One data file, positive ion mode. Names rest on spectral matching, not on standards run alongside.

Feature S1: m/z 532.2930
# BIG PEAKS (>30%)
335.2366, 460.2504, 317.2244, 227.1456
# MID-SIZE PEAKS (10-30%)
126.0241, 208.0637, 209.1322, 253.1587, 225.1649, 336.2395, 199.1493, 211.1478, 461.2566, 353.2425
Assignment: Likely formula C26H45NO8S ([M+H]+, ion C26H46NO8S+). RT = 3.6 min.
Possible structures for C26H45NO8S [M+H]+ (probability): CC(CCC(=O)NCCS(=O)(=O)O)C1CCC2(O)C3C(O)CC4CC(O)CC(O)C4(C)C3CCC12C: 4%; CC(CCC(=O)NCCS(=O)(=O)O)C1CCC2C3C(O)C(O)C4CC(O)CCC4(C)C3CC(O)C12C (in silico): 3%; CC(CCC(=O)NCCS(=O)(=O)O)C1CCC2C3C(O)CC4CC(O)CC(O)C4(C)C3CC(O)C12C (in silico): 3%; something else: 90%
Fragment ions: 460.2504 C26H38NO4S+; 317.2244 C24H29+; 253.1587 C18H21O+; 227.1456 C13H23OS+; 211.1478 C16H19+; 209.1322 C16H17+; 208.0637 C7H14NO4S+

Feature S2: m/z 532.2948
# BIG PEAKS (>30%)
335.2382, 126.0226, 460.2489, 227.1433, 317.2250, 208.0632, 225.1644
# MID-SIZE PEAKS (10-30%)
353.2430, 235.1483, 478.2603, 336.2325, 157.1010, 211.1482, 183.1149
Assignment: Likely formula C26H45NO8S ([M+H]+, ion C26H46NO8S+). Likely class: Steroids and steroid derivatives. RT = 3.6 min.
Possible structures for C26H45NO8S [M+H]+ (probability): CC(CCC(=O)NCCS(=O)(=O)O)C1CCC2(O)C3C(O)CC4CC(O)CC(O)C4(C)C3CCC12C: 4%; CC(CCC(=O)NCCS(=O)(=O)O)C1CCC2C3C(O)C(O)C4CC(O)CCC4(C)C3CC(O)C12C (in silico): 3%; CC(CCC(=O)NCCS(=O)(=O)O)C1CCC2C3C(O)CC4CC(O)CC(O)C4(C)C3CC(O)C12C (in silico): 3%; something else: 90%
Fragment ions: 478.2603 C26H40NO5S+; 460.2489 C26H38NO4S+; 317.2250 C24H29+; 235.1483 C18H19+; 227.1433 C16H19O+; 225.1644 C17H21+; 211.1482 C16H19+; 208.0632 C7H14NO4S+; 183.1149 C14H15+; 157.1010 C12H13+; 126.0226 C2H8NO3S+

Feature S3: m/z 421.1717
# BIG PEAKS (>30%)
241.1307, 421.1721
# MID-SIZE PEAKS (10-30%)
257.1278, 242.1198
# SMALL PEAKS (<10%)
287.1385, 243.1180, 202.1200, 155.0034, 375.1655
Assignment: Likely formula C22H26N2O5 ([M+Na]+, ion C22H26N2NaO5+). RT = 3.7 min.
Fragment ions: 421.1721 C22H26N2NaO5+ (precursor); 375.1655 C21H24N2NaO3+; 241.1307 C13H18N2NaO+; 202.1200 C11H17NNaO+

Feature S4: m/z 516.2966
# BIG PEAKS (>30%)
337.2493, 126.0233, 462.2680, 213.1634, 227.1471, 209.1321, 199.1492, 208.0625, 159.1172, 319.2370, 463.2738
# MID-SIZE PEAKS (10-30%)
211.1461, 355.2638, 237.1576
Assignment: Tentative: Taurocholic acid (C26H45NO7S, [M+H]+), CC(CCC(O)=NCCS(=O)(=O)O)C1CCC2C3C(O)CC4CC(O)CCC4(C)C3CC(O)C12C, or a close isomer. Ambiguous: taurohyocholic acid (CC(CCC(=O)NCCS(=O)(=O)O)C1CCC2C3C(O)C(O)C4CC(O)CCC4(C)C3CCC12C) fits too. RT = 3.9 min.
Fragment ions: 462.2680 C26H40NO4S+; 337.2493 C24H33O+; 227.1471 C13H23OS+; 213.1634 C16H21+; 211.1461 C16H19+; 209.1321 C16H17+; 208.0625 C7H14NO4S+; 199.1492 C15H19+; 159.1172 C12H15+; 126.0233 C2H8NO3S+

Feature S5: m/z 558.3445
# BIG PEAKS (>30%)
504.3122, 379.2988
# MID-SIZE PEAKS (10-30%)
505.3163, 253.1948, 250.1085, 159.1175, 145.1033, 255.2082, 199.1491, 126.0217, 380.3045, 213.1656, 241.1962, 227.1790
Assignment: Likely formula C29H51NO7S ([M+H]+, ion C29H52NO7S+). RT = 4.9 min.
Possible structures for C29H51NO7S [M+H]+ (probability): CC(CCCC(C)C1CCC2C3C(O)CC4CC(O)CCC4(C)C3CC(O)C12C)C(=O)NCCS(=O)(=O)O: 44%; something else: 56%
Fragment ions: 504.3122 C29H46NO4S+; 255.2082 C19H27+; 253.1948 C19H25+; 227.1790 C17H23+; 213.1656 C13H25S+; 199.1491 C15H19+; 159.1175 C12H15+; 145.1033 C8H17S+; 126.0217 C2H8NO3S+

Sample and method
Source given for the study: animalia
MS platform: maXis
Preparation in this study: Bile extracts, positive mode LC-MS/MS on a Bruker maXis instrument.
Method: positive mode LC-MS/MS, maXis
Material: bile
Project: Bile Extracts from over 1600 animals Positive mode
Tags: Bile Acids, Animals, Bile Salts
